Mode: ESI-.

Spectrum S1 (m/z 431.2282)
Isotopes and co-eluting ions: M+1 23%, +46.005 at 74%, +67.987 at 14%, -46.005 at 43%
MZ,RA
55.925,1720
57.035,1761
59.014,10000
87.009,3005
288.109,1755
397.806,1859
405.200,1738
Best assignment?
Ion formula C21H35O9-; adduct and structure open. Estimated probability 1.00. RT 9.2 min. Collision energy 30.
Assigned peaks: 57.035 C3H5O- | 59.014 C2H3O2- | 87.009 C3H3O3-

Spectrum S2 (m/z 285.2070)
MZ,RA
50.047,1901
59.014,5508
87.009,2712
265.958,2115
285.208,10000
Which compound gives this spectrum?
Ion formula C16H29O4-; adduct and structure open. Estimated probability 0.96. RT 9.2 min. Collision energy 30.
Assigned peaks: 59.014 C2H3O2- | 87.009 C3H3O3- (loss of C13H26O) | 285.208 precursor

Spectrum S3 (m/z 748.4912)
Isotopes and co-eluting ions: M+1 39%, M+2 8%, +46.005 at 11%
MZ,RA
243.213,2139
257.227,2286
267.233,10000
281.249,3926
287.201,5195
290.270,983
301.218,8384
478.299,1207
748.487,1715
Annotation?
Ion C42H71NO8P-, likely [M-H]- of C42H72NO8P; structure open. Estimated probability 0.99. RT 9.2 min. Collision energy 30.
Assigned peaks: 257.227 C19H29- | 267.233 C17H31O2- | 281.249 C18H33O2- | 287.201 C19H27O2- | 290.270 C16H36NO3- | 301.218 C20H29O2- | 748.487 precursor

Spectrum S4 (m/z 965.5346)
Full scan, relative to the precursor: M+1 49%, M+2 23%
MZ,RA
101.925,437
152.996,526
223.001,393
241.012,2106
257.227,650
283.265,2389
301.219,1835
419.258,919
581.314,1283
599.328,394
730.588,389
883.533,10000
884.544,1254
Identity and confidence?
No annotation. RT 9.2 min. Collision energy 30.

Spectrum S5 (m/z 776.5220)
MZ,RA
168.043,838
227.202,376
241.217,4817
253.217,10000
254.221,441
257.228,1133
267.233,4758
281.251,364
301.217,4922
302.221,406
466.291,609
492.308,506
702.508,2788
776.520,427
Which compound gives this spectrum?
Ion C44H75NO8P-, likely [M-H]- of C44H76NO8P; structure open. Likely class: Glycerophospholipids. Estimated probability 0.95. RT 9.2 min. Collision energy 30.
Assigned peaks: 168.043 C4H11NO4P- | 241.217 C15H29O2- | 253.217 C16H29O2- | 257.228 C19H29- | 267.233 C17H31O2- | 301.217 C20H29O2- | 492.308 C24H47NO7P- | 776.520 precursor

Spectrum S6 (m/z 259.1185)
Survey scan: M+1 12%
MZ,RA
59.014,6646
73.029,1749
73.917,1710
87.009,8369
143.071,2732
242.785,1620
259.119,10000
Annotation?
Ion formula C12H19O6-; adduct and structure open. Estimated probability 1.00. RT 9.2 min. Collision energy 30.
Assigned peaks: 59.014 C2H3O2- | 73.029 C3H5O2- (loss of C9H14O4) | 87.009 C3H3O3- (loss of C9H16O3) | 143.071 C7H11O3- (loss of C5H8O3) | 259.119 precursor

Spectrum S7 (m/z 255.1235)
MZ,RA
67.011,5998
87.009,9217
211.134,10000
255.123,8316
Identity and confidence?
Ion formula C13H19O5-; adduct and structure open. Estimated probability 0.97. RT 9.2 min. Collision energy 30.
Assigned peaks: 87.009 C3H3O3- (loss of C10H16O2) | 211.134 C12H19O3- (loss of CO2) | 255.123 precursor

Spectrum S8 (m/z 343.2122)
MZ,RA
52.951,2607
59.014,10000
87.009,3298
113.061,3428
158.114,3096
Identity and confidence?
Ion formula C18H31O6-; adduct and structure open. Estimated probability 0.93. RT 9.2 min. Collision energy 30.
Assigned peaks: 59.014 C2H3O2- | 87.009 C3H3O3- | 113.061 C6H9O2-

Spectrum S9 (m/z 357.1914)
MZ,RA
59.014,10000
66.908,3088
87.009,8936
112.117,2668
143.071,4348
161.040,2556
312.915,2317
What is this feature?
Ion formula C18H29O7-; adduct and structure open. Estimated probability 0.99. RT 9.2 min. Collision energy 30.
Assigned peaks: 59.014 C2H3O2- | 87.009 C3H3O3- | 143.071 C7H11O3-

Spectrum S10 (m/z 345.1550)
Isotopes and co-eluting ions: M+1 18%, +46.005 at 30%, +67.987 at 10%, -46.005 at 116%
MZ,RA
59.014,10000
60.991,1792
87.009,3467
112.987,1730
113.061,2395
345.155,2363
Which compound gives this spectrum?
Ion formula C16H25O8-; adduct and structure open. Estimated probability 0.92. RT 9.2 min. Collision energy 30.
Assigned peaks: 59.014 C2H3O2- | 87.009 C3H3O3- | 112.987 C4HO4- | 113.061 C6H9O2- | 345.155 precursor

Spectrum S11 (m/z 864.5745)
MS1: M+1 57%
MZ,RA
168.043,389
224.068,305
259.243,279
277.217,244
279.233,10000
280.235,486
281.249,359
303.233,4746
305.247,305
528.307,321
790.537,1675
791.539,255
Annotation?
Level 3: PC 18:2_20:4 | C46H80NO8P | [M+CH3COO]-. RT 9.2 min. Collision energy 30.
Assigned peaks: 279.233 C18H31O2- | 303.233 C20H31O2- | 790.537 C45H77NO8P- (loss of C3H6O2)

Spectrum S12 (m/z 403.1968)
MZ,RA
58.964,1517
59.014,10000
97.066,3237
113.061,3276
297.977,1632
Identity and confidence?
Ion formula C19H31O9-; adduct and structure open. Estimated probability 0.99. RT 9.2 min. Collision energy 30.
Assigned peaks: 59.014 C2H3O2- | 97.066 C6H9O- | 113.061 C6H9O2-

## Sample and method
Acquired on: Thermo Orbitrap ID-X Tribrid
Run type: pooled QC
Method: negative mode lipidomics, C18
Sample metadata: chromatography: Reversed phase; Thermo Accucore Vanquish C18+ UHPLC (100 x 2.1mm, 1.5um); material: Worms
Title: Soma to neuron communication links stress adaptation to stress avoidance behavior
